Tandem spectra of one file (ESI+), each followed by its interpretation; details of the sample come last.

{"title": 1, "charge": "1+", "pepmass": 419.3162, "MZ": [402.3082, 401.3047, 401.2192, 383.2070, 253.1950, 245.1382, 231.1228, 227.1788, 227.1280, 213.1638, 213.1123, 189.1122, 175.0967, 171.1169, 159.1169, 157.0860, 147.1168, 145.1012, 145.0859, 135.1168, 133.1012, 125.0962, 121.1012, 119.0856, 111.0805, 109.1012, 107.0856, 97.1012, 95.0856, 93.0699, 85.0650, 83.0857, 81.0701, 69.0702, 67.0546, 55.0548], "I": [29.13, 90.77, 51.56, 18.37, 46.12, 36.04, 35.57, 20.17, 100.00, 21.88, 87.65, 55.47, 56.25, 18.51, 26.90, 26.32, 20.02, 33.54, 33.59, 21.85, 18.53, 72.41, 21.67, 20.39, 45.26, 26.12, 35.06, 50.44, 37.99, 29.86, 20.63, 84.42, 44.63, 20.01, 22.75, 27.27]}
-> Fragments: 401.3047 C26H41O3+, 227.1280 C12H19O4+, 213.1123 C11H17O4+, 175.0967 C8H15O4+, 125.0962 C8H13O+, 83.0857 C6H11+. Ion formula C26H43O4+; adduct and structure open. RT = 2.9 min

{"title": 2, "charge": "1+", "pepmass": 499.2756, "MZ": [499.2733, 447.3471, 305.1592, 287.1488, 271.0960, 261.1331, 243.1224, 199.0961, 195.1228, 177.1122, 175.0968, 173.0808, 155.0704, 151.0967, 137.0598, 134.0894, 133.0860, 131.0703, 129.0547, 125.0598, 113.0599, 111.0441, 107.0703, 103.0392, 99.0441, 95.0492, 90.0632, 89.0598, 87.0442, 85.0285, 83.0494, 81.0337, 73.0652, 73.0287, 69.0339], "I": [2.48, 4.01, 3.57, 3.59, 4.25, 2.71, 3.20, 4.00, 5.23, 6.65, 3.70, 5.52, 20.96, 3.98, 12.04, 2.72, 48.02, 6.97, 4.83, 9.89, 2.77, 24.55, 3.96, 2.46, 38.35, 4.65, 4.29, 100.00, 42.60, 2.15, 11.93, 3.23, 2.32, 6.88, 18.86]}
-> Peaks explained: 155.0704 C8H11O3+, 133.0860 C6H13O3+, 111.0441 C6H7O2+, 99.0441 C5H7O2+, 89.0598 C4H9O2+, 87.0442 C4H7O2+. Likely formula C22H42O12 ([M+H]+, ion C22H43O12+). RT = 1.9 min.
Possible structures for C22H42O12 [M+H]+ (probability): OCCOCCOCCOCCOC1COC2C(OCCOCCOCCOCCO)COC12, p=0.43; O=C(CCCCC(=O)OCCOCCOCCOCCO)OCCOCCOCCOCCO, p=0.11; something else, p=0.46

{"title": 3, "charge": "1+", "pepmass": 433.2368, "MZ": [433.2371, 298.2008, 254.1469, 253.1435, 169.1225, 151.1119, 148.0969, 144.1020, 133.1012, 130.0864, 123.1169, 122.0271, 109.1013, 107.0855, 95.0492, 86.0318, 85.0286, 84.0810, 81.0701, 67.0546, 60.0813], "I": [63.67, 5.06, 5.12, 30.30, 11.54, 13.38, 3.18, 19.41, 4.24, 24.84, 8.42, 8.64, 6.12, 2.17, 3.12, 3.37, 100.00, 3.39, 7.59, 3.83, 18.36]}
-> Fragments: 253.1435 C14H21O4+, 151.1119 C10H15O+, 144.1020 C7H14NO2+, 130.0864 C6H12NO2+, 85.0286 C4H5O2+, 60.0813 C3H10N+. Likely formula C20H36N2O6S ([M+H]+, ion C20H37N2O6S+). RT = 2.1 min.
Possible structures for C20H36N2O6S [M+H]+ (probability): CCCCCC=CC(CC(=O)OC(CC(=O)[O-])C[N+](C)(C)C)SCC(N)C(=O)O (in silico), p=0.14; CCCCCC=CC(CC(=O)OC(CCC(=O)[O-])[N+](C)(C)C)SCC(N)C(=O)O (in silico), p=0.03; something else, p=0.83

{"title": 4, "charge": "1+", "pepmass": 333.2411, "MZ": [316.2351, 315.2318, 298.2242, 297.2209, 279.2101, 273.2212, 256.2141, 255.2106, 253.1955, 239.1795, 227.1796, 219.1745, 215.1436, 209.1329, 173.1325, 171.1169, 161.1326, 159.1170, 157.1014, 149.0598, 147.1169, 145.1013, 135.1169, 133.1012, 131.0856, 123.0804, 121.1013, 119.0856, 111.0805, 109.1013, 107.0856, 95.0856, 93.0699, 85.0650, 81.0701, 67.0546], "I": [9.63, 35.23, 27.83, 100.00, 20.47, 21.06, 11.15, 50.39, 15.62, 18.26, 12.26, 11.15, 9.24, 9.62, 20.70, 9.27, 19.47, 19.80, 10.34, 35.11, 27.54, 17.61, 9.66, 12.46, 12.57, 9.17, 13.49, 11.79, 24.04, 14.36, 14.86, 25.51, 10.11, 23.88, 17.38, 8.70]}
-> Peaks explained: 315.2318 C21H31O2+, 297.2209 C21H29O+, 255.2106 C19H27+. Likely formula C21H32O3 ([M+H]+, ion C21H33O3+). RT = 2.9 min.
Possible structures for C21H32O3 [M+H]+ (probability): 17alpha-hydroxypregnenolone, CC(=O)C1(O)CCC2C3CC=C4CC(O)CCC4(C)C3CCC21C, p=0.21; CC(=O)C12OC1CC1C3CCC4CC(O)CCC4(C)C3CCC12C, p=0.08; 5beta-dihydrodeoxycorticosterone, CC12CCC(=O)CC1CCC1C2CCC2(C)C(C(=O)CO)CCC12, p=0.06; Alfaxalone, CC(=O)C1CCC2C3CCC4CC(O)CCC4(C)C3C(=O)CC12C, p=0.05; CC(=O)C1(O)CCC2C3CC=C4CCC(O)CC4(C)C3CCC21C, p=0.04; something else, p=0.56

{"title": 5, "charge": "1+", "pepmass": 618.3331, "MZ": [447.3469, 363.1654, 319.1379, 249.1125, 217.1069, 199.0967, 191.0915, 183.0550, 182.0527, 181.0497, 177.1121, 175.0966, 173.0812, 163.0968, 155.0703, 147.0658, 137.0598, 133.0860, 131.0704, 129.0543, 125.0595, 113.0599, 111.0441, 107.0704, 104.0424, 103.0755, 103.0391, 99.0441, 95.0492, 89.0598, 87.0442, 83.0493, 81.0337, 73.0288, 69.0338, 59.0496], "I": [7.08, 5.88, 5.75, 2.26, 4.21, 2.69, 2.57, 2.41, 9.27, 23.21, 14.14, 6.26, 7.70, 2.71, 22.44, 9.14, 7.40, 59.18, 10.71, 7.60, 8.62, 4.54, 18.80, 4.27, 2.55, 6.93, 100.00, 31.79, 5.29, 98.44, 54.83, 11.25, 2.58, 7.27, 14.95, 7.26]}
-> Main product ions: 181.0497 C9H9O4+, 133.0860 C6H13O3+, 103.0391 C4H7O3+, 99.0441 C5H7O2+, 89.0598 C4H9O2+, 87.0442 C4H7O2+. Likely formula C26H48O15 ([M+NH4]+, ion C26H52NO15+). Likely class: Furofurans. RT = 2.1 min

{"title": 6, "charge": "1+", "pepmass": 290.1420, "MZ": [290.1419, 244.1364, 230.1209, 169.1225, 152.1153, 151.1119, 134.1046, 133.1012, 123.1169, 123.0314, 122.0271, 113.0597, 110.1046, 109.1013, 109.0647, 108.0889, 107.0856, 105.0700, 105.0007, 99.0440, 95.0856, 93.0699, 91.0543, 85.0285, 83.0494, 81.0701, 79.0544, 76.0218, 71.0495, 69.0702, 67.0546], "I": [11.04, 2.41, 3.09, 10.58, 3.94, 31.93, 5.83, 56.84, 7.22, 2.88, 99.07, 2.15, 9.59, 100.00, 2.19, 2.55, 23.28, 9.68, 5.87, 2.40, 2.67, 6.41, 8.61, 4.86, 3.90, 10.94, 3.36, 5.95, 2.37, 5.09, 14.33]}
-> Fragment formulas: 122.0271 C3H8NO2S+, 109.1013 C8H13+. Likely formula C13H23NO4S ([M+H]+, ion C13H24NO4S+). Likely class: Carboxylic acids and derivatives. RT = 2.5 min

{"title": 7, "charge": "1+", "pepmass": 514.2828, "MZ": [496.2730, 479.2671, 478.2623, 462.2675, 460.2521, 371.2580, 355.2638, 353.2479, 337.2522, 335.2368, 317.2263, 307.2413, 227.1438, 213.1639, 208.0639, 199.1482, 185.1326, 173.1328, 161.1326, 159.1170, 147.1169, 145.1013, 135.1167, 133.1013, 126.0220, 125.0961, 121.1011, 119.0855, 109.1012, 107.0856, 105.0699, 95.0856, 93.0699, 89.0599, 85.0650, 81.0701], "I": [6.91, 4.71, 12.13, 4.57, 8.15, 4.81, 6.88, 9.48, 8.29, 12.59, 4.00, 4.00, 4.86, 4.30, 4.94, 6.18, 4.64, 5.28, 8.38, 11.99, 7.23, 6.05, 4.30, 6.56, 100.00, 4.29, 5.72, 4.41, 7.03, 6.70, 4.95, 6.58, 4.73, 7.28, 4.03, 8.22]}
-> Fragments: 335.2368 C24H31O+, 126.0220 C2H8NO3S+. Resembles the [M+H-H2O]+ spectrum of taurohyocholic acid (CC(CCC(=O)NCCS(=O)(=O)O)C1CCC2C3C(O)C(O)C4CC(O)CCC4(C)C3CCC12C, m/z 498.2884); the precursor differs by +O. Ion formula C26H44NO7S+. The scaffold is a hypothesis. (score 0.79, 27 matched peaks). RT = 2.6 min

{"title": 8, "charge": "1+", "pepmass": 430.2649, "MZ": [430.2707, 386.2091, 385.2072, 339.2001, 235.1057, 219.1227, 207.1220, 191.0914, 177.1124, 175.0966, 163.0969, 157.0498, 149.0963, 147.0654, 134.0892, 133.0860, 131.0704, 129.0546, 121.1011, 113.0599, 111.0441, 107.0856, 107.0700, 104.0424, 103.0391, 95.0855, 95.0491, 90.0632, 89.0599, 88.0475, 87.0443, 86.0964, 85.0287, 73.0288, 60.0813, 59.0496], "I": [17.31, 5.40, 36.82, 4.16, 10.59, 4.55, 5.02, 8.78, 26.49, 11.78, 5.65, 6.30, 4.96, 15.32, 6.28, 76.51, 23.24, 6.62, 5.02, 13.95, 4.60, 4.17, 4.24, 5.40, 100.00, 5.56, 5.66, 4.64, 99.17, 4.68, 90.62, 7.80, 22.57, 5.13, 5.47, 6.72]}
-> Main product ions: 385.2072 C16H33O10+, 177.1124 C8H17O4+, 133.0860 C6H13O3+, 103.0391 C4H7O3+, 89.0599 C4H9O2+, 87.0443 C4H7O2+. Likely formula C18H36O10 ([M+NH4]+, ion C18H40NO10+). RT = 1.8 min.
Possible structures for C18H36O10 [M+NH4]+ (probability): CCOC(=O)COCCOCCOCCOCCOCCOCCOCCO, p=0.35; COC(=O)CCOCCOCCOCCOCCOCCOCCOCCO, p=0.13; something else, p=0.52

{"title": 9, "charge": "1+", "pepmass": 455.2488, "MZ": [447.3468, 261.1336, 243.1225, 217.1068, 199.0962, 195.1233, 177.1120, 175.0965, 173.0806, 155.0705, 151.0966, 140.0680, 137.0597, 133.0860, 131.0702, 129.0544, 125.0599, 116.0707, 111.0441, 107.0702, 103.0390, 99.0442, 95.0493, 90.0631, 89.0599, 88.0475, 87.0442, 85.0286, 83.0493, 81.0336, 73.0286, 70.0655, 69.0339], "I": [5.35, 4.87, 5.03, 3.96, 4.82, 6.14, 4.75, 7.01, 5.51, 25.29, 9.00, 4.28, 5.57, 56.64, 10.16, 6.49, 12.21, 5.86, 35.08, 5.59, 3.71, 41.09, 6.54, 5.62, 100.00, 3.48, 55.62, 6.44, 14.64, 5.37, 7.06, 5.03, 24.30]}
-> Fragment formulas: 155.0705 C8H11O3+, 133.0860 C6H13O3+, 111.0441 C6H7O2+, 99.0442 C5H7O2+, 89.0599 C4H9O2+, 87.0442 C4H7O2+. Ion formula C20H39O11+; adduct and structure open. RT = 1.9 min

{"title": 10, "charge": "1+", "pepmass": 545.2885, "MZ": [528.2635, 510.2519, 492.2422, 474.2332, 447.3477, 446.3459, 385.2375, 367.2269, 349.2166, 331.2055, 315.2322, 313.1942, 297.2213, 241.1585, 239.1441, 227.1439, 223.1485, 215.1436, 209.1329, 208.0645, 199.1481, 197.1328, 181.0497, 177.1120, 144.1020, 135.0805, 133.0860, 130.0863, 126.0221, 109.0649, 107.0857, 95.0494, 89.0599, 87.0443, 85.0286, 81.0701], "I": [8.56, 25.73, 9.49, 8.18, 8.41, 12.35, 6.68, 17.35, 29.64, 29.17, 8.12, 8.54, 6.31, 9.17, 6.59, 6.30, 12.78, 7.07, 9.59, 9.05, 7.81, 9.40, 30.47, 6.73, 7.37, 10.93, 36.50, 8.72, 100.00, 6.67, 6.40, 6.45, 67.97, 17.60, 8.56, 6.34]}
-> Main product ions: 126.0221 C2H8NO3S+, 89.0599 C4H9O2+. Likely formula C26H41NO8S ([M+NH4]+, ion C26H45N2O8S+). RT = 2.4 min.
Possible structures for C26H41NO8S [M+NH4]+ (probability): CC(CCC(=O)NCCS(=O)(=O)O)C1CCC2C3C(=O)CC4CC(O)CC(=O)C4(C)C3CC(O)C12C (in silico), p=0.07; CC(CCC(=O)NCCS(=O)(=O)O)C1CCC2C3C(=O)CC4CC(=O)C(O)CC4(C)C3CC(O)C12C (in silico), p=0.04; something else, p=0.89

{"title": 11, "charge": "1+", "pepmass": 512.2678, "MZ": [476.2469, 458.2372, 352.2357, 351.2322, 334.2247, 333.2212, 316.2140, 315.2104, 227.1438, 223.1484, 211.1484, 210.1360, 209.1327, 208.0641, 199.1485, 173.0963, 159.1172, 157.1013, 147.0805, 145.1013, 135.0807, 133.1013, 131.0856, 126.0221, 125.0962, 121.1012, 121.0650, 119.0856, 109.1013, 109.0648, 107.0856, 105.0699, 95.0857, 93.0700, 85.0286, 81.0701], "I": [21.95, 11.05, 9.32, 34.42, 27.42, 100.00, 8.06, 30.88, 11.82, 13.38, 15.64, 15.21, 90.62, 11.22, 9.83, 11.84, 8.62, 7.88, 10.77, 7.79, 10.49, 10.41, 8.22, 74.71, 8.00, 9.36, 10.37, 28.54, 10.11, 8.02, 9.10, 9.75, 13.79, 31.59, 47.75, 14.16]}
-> Fragments: 333.2212 C24H29O+, 209.1327 C16H17+, 126.0221 C2H8NO3S+. Likely formula C26H41NO7S ([M+H]+, ion C26H42NO7S+). Likely class: Steroids and steroid derivatives. RT = 2.7 min

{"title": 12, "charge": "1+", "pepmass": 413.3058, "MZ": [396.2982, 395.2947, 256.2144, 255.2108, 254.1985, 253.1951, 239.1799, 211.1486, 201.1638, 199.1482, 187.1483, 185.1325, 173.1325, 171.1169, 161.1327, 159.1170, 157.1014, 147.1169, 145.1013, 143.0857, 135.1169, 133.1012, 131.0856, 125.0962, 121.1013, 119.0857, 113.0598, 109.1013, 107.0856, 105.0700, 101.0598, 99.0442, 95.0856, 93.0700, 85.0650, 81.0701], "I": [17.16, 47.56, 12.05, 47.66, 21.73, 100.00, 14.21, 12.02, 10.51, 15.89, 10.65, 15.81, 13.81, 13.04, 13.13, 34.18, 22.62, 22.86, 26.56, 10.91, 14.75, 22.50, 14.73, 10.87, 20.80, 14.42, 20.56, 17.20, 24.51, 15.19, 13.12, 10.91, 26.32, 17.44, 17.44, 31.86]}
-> Peaks explained: 255.2108 C19H27+, 253.1951 C19H25+. Ion formula C27H41O3+; adduct and structure open. Likely class: Steroids and steroid derivatives. RT = 2.8 min

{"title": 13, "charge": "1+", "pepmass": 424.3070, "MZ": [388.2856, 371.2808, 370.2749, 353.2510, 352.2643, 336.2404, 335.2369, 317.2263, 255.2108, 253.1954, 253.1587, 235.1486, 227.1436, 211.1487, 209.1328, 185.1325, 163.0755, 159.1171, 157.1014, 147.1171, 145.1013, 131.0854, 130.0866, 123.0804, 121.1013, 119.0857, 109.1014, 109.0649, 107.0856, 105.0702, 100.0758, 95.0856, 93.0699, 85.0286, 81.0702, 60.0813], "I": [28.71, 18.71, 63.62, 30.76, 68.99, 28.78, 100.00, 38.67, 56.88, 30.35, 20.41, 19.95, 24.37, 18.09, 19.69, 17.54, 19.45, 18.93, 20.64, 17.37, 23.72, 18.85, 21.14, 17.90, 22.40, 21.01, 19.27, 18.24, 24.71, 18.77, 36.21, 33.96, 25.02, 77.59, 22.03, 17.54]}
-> Assigned ions: 370.2749 C24H36NO2+, 352.2643 C24H34NO+, 335.2369 C24H31O+, 85.0286 C4H5O2+. CAR 17:3;O, C24H41NO5, [M+H]+; acylcarnitine by its class-specific fragments. RT = 2.7 min

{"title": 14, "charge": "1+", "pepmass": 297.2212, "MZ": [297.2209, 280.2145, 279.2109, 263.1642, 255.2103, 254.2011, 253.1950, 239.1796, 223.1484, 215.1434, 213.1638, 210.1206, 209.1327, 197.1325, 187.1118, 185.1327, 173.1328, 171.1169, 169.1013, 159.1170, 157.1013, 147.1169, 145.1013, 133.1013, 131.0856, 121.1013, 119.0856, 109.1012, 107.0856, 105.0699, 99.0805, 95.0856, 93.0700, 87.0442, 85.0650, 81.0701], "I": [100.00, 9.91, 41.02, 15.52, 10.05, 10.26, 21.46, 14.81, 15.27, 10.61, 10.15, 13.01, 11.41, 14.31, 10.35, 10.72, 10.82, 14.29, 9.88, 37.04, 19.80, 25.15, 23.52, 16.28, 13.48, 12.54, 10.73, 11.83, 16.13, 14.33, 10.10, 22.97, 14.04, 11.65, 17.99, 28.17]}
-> Assigned ions: 279.2109 C21H27+, 159.1170 C12H15+, 81.0701 C6H9+. Ion formula C21H29O+; adduct and structure open. Likely class: Steroids and steroid derivatives. RT = 2.8 min

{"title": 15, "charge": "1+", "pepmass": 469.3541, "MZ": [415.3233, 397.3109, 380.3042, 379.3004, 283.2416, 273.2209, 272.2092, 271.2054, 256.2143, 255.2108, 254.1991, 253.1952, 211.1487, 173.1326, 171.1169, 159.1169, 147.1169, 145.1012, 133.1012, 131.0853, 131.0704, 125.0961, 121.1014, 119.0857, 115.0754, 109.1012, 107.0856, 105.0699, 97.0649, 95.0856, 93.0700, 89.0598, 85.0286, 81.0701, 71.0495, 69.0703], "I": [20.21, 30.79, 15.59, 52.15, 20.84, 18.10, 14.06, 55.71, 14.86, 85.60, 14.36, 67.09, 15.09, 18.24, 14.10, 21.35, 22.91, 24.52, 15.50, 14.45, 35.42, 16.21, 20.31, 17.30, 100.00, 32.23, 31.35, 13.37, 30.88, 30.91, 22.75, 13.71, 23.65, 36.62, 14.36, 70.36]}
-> Fragments: 379.3004 C27H39O+, 255.2108 C19H27+, 253.1952 C19H25+, 115.0754 C6H11O2+, 81.0701 C6H9+, 69.0703 C5H9+. Likely formula C27H48O6 ([M+H]+, ion C27H49O6+). Likely class: Steroids and steroid derivatives. RT = 2.8 min

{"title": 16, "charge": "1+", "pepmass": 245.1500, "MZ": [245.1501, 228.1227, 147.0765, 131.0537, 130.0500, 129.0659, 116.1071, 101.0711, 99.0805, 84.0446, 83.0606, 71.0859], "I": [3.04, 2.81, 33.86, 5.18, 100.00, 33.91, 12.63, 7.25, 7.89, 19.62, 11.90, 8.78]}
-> C11H20N2O4, [M+H]+, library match (level 2). SMILES CCCCCC(=O)NC(CCC(N)=O)C(=O)O. RT = 1.9 min

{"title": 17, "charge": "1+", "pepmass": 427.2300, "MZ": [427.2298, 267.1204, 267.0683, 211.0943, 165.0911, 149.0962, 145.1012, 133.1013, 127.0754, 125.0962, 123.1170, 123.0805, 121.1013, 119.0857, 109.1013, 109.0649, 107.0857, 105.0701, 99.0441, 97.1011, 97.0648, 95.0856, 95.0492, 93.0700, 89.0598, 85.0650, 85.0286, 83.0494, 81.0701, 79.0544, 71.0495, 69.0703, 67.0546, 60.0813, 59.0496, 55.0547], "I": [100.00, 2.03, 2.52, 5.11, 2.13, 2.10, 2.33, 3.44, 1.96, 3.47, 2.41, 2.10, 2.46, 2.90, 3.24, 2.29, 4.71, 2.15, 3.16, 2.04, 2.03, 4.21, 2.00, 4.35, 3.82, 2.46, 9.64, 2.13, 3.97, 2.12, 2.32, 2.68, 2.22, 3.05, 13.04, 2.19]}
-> Fragment formulas: 211.0943 C9H16NaO4+, 107.0857 C8H11+, 95.0856 C7H11+, 93.0700 C7H9+, 85.0286 C4H5O2+, 59.0496 C3H7O+. Likely formula C20H36O8 ([M+Na]+, ion C20H36NaO8+). RT = 3.0 min

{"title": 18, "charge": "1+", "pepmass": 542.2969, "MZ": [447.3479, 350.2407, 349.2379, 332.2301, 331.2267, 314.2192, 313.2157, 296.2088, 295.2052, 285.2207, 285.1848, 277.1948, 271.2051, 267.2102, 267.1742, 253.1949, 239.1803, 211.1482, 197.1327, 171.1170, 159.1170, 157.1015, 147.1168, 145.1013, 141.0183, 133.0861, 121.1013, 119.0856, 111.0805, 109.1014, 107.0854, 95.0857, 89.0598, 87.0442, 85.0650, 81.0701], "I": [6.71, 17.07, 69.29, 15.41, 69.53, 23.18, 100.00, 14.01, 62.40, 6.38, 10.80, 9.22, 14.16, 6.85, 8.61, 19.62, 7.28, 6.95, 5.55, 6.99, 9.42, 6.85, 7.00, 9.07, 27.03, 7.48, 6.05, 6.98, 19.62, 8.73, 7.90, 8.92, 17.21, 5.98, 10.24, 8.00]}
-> Fragments: 349.2379 C21H33O4+, 331.2267 C21H31O3+, 313.2157 C21H29O2+, 295.2052 C21H27O+. Likely formula C27H40O10 ([M+NH4]+, ion C27H44NO10+). Likely class: Steroids and steroid derivatives. RT = 2.6 min.
Possible structures for C27H40O10 [M+NH4]+ (probability): CC12CC(=O)C3C(CCC4CC(O)CCC43C)C1CCC2C(=O)COC1OC(C(=O)O)C(O)C(O)C1O, p=0.25; CC12CC(=O)C3C(CCC4CC(OC5OC(C(=O)O)C(O)C(O)C5O)CCC43C)C1CCC2C(=O)CO, p=0.15; something else, p=0.60

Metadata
Organism or sample type: Homo sapiens
Acquired on: Q Exactive
Study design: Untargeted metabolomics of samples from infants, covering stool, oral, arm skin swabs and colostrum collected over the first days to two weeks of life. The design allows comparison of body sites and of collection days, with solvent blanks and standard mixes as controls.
Material: feces
Extract: ethanol-water (9:1)
Time: day 5
Method: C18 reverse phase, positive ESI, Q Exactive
Keywords: SEED, untargeted metabolomics, fecal
